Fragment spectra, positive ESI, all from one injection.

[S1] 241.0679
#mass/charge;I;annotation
181.0470;100;C7H10NaO4+ (loss of C2H4O2)
241.0684;74;C9H14NaO6+ precursor
148.9767;54;
130.9661;33;
159.0647;31;C7H11O4+ (loss of C2H3NaO2)
176.9588;10;
90.9762;8;
235.2428;5;
139.0669;5;
75.9466;4;
Assignment: [M+Na]+ of C9H14O6: triacetin, CC(=O)OCC(COC(C)=O)OC(C)=O, or an isomer much like it. (p = 0.94). Eluted at 0.7 min.
Chance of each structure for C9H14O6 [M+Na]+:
  triacetin, CC(=O)OCC(COC(C)=O)OC(C)=O 44%
  something else 56%

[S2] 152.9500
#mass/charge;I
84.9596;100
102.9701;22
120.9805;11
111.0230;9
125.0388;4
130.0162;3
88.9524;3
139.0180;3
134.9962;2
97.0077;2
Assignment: Unassigned. Eluted at 0.8 min.

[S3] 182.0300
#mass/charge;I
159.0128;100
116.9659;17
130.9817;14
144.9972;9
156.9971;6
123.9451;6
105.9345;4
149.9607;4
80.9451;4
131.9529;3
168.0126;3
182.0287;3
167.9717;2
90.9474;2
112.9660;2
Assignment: Unknown. Eluted at 0.8 min.

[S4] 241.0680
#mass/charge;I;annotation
181.0467;100;C7H10NaO4+ (loss of C2H4O2)
241.0677;92;C9H14NaO6+ precursor
159.0647;30;C7H11O4+ (loss of C2H3NaO2)
148.9767;29;
130.9660;22;
176.9586;10;
199.9958;8;
215.8953;7;
221.0503;7;
Assignment: [M+Na]+ of C9H14O6: triacetin, CC(=O)OCC(COC(C)=O)OC(C)=O, or an isomer much like it. (p = 0.94). Eluted at 1.0 min.
Chance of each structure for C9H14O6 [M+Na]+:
  triacetin, CC(=O)OCC(COC(C)=O)OC(C)=O 44%
  something else 56%

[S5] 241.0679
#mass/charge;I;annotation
181.0470;100;C7H10NaO4+ (loss of C2H4O2)
241.0675;78;C9H14NaO6+ precursor
159.0648;31;C7H11O4+ (loss of C2H3NaO2)
148.9764;26;
130.9660;7;
217.9612;7;
199.9960;6;
99.8642;5;
Assignment: [M+Na]+ of C9H14O6: triacetin, CC(=O)OCC(COC(C)=O)OC(C)=O, or an isomer much like it. Class: Glycerolipids. (p = 0.95). Eluted at 1.3 min.
Chance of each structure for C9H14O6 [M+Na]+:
  triacetin, CC(=O)OCC(COC(C)=O)OC(C)=O 45%
  something else 55%

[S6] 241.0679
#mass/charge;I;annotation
181.0468;100;C7H10NaO4+ (loss of C2H4O2)
241.0676;92;C9H14NaO6+ precursor
159.0650;29;C7H11O4+ (loss of C2H3NaO2)
148.9769;29;
130.9669;9;
224.9601;5;
226.0428;5;
Assignment: [M+Na]+ of C9H14O6: triacetin, CC(=O)OCC(COC(C)=O)OC(C)=O, or an isomer much like it. (p = 0.95). Eluted at 1.4 min.
Chance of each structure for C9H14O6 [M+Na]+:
  triacetin, CC(=O)OCC(COC(C)=O)OC(C)=O 45%
  something else 55%

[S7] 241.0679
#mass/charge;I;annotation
241.0678;100;C9H14NaO6+ precursor
181.0467;96;C7H10NaO4+ (loss of C2H4O2)
148.9769;27;
159.0650;25;C7H11O4+ (loss of C2H3NaO2)
130.9662;12;
90.9766;8;
95.0855;7;C7H11+ (loss of C2H3NaO6)
196.1264;7;
86.9952;5;
209.1255;5;
Assignment: [M+Na]+ of C9H14O6: triacetin, CC(=O)OCC(COC(C)=O)OC(C)=O, or an isomer much like it. Class: Glycerolipids. (p = 0.94). Eluted at 1.5 min.
Chance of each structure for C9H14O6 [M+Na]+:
  triacetin, CC(=O)OCC(COC(C)=O)OC(C)=O 44%
  something else 56%

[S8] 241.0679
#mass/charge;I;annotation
241.0678;100;C9H14NaO6+ precursor
181.0468;100;C7H10NaO4+ (loss of C2H4O2)
159.0650;29;C7H11O4+ (loss of C2H3NaO2)
148.9766;21;
199.9967;18;
130.9658;6;
95.0853;6;C7H11+ (loss of C2H3NaO6)
170.2178;5;
137.0593;5;C8H9O2+ (loss of CH5NaO4)
93.0701;4;C7H9+ (loss of C2H5NaO6)
Assignment: [M+Na]+ of C9H14O6: triacetin, CC(=O)OCC(COC(C)=O)OC(C)=O, or an isomer much like it. (p = 0.94). Eluted at 1.6 min.
Chance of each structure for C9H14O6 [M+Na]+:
  triacetin, CC(=O)OCC(COC(C)=O)OC(C)=O 44%
  something else 56%

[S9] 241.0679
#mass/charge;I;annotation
241.0676;100;C9H14NaO6+ precursor
181.0467;97;C7H10NaO4+ (loss of C2H4O2)
159.0647;35;C7H11O4+ (loss of C2H3NaO2)
130.9661;9;
148.9766;5;
Assignment: [M+Na]+ of C9H14O6: triacetin, CC(=O)OCC(COC(C)=O)OC(C)=O, or an isomer much like it. (p = 0.95). Eluted at 1.7 min.
Chance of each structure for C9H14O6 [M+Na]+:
  triacetin, CC(=O)OCC(COC(C)=O)OC(C)=O 45%
  something else 55%

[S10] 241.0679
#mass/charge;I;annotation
241.0678;100;C9H14NaO6+ precursor
181.0469;90;C7H10NaO4+ (loss of C2H4O2)
159.0649;30;C7H11O4+ (loss of C2H3NaO2)
148.9767;19;
130.9662;9;
194.9439;7;
Assignment: [M+Na]+ of C9H14O6: triacetin, CC(=O)OCC(COC(C)=O)OC(C)=O, or an isomer much like it. Class: Glycerolipids. (p = 0.95). Eluted at 1.8 min.
Chance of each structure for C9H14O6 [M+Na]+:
  triacetin, CC(=O)OCC(COC(C)=O)OC(C)=O 45%
  something else 55%

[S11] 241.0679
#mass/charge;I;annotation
241.0673;100;C9H14NaO6+ precursor
181.0466;96;C7H10NaO4+ (loss of C2H4O2)
159.0650;33;C7H11O4+ (loss of C2H3NaO2)
148.9773;22;
95.0856;9;C7H11+ (loss of C2H3NaO6)
130.9657;7;
217.9558;7;
194.9430;7;
181.1462;6;
90.1177;6;
Assignment: [M+Na]+ of C9H14O6: triacetin, CC(=O)OCC(COC(C)=O)OC(C)=O, or an isomer much like it. Class: Glycerolipids. (p = 0.93). Eluted at 1.9 min.
Chance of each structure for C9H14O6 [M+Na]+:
  triacetin, CC(=O)OCC(COC(C)=O)OC(C)=O 44%
  something else 56%

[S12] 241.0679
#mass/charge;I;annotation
241.0677;100;C9H14NaO6+ precursor
181.0469;88;C7H10NaO4+ (loss of C2H4O2)
159.0651;25;C7H11O4+ (loss of C2H3NaO2)
148.9771;22;
130.9666;6;
218.0091;6;
178.8680;6;
176.9379;6;
76.1087;5;
199.9954;5;
Assignment: [M+Na]+ of C9H14O6: triacetin, CC(=O)OCC(COC(C)=O)OC(C)=O, or an isomer much like it. (p = 0.94). Eluted at 2.2 min.
Chance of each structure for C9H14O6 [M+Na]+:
  triacetin, CC(=O)OCC(COC(C)=O)OC(C)=O 44%
  something else 56%

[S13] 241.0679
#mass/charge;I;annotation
241.0676;100;C9H14NaO6+ precursor
181.0467;93;C7H10NaO4+ (loss of C2H4O2)
159.0650;30;C7H11O4+ (loss of C2H3NaO2)
148.9766;7;
130.9650;6;
218.2020;6;
176.9818;6;
195.9796;5;
199.9955;5;
172.1619;5;
82.0957;5;
176.8593;4;
Assignment: [M+Na]+ of C9H14O6: triacetin, CC(=O)OCC(COC(C)=O)OC(C)=O, or an isomer much like it. (p = 0.93). Eluted at 2.3 min.
Chance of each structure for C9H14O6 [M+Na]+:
  triacetin, CC(=O)OCC(COC(C)=O)OC(C)=O 44%
  something else 56%

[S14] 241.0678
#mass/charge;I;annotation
181.0468;100;C7H10NaO4+ (loss of C2H4O2)
241.0679;95;C9H14NaO6+ precursor
159.0651;29;C7H11O4+ (loss of C2H3NaO2)
148.9770;9;
130.9662;6;
189.8795;5;
176.9600;5;
Assignment: [M+Na]+ of C9H14O6: triacetin, CC(=O)OCC(COC(C)=O)OC(C)=O, or an isomer much like it. (p = 0.95). Eluted at 2.4 min.
Chance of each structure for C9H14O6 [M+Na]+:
  triacetin, CC(=O)OCC(COC(C)=O)OC(C)=O 45%
  something else 55%

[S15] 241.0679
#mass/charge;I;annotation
181.0467;100;C7H10NaO4+ (loss of C2H4O2)
241.0675;76;C9H14NaO6+ precursor
159.0652;32;C7H11O4+ (loss of C2H3NaO2)
148.9769;10;
199.9950;10;
130.9658;7;
176.9590;6;
141.8600;5;
Assignment: [M+Na]+ of C9H14O6: triacetin, CC(=O)OCC(COC(C)=O)OC(C)=O, or an isomer much like it. (p = 0.95). Eluted at 2.5 min.
Chance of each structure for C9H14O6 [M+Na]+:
  triacetin, CC(=O)OCC(COC(C)=O)OC(C)=O 45%
  something else 55%

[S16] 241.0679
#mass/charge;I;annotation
241.0676;100;C9H14NaO6+ precursor
181.0467;86;C7H10NaO4+ (loss of C2H4O2)
159.0651;36;C7H11O4+ (loss of C2H3NaO2)
148.9768;15;
176.9822;8;
176.9589;8;
206.8188;7;
119.9221;7;
145.1822;6;
Assignment: [M+Na]+ of C9H14O6: triacetin, CC(=O)OCC(COC(C)=O)OC(C)=O, or an isomer much like it. (p = 0.92). Eluted at 2.5 min.
Chance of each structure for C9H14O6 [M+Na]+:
  triacetin, CC(=O)OCC(COC(C)=O)OC(C)=O 43%
  something else 57%

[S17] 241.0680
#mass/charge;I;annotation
181.0466;100;C7H10NaO4+ (loss of C2H4O2)
241.0679;88;C9H14NaO6+ precursor
159.0651;31;C7H11O4+ (loss of C2H3NaO2)
148.9770;22;
199.9971;13;
176.9589;7;
181.9286;7;
201.1492;5;
Assignment: [M+Na]+ of C9H14O6: triacetin, CC(=O)OCC(COC(C)=O)OC(C)=O, or an isomer much like it. (p = 0.93). Eluted at 2.6 min.
Chance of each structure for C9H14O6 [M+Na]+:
  triacetin, CC(=O)OCC(COC(C)=O)OC(C)=O 44%
  something else 56%

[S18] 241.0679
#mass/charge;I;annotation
241.0681;100;C9H14NaO6+ precursor
181.0466;90;C7H10NaO4+ (loss of C2H4O2)
159.0652;32;C7H11O4+ (loss of C2H3NaO2)
148.9767;14;
199.9955;8;
184.9421;6;
176.9577;6;
Assignment: [M+Na]+ of C9H14O6: triacetin, CC(=O)OCC(COC(C)=O)OC(C)=O, or an isomer much like it. Class: Glycerolipids. (p = 0.94). Eluted at 2.7 min.
Chance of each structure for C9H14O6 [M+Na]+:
  triacetin, CC(=O)OCC(COC(C)=O)OC(C)=O 44%
  something else 56%

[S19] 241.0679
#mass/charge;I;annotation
241.0677;100;C9H14NaO6+ precursor
181.0467;87;C7H10NaO4+ (loss of C2H4O2)
159.0649;30;C7H11O4+ (loss of C2H3NaO2)
148.9767;26;
199.9961;9;
218.0086;8;
176.9386;7;
176.9810;6;
177.0624;5;
Assignment: [M+Na]+ of C9H14O6: triacetin, CC(=O)OCC(COC(C)=O)OC(C)=O, or an isomer much like it. Class: Glycerolipids. (p = 0.93). Eluted at 3.3 min.
Chance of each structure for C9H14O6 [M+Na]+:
  triacetin, CC(=O)OCC(COC(C)=O)OC(C)=O 44%
  something else 56%

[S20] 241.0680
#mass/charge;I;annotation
181.0466;100;C7H10NaO4+ (loss of C2H4O2)
241.0678;99;C9H14NaO6+ precursor
159.0648;33;C7H11O4+ (loss of C2H3NaO2)
148.9767;14;
199.9970;8;
176.9595;7;
131.8629;7;
130.9663;6;
181.9875;6;
99.0497;6;
Assignment: [M+Na]+ of C9H14O6: triacetin, CC(=O)OCC(COC(C)=O)OC(C)=O, or an isomer much like it. Class: Glycerolipids. (p = 0.94). Eluted at 3.3 min.
Chance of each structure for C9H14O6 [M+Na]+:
  triacetin, CC(=O)OCC(COC(C)=O)OC(C)=O 44%
  something else 56%
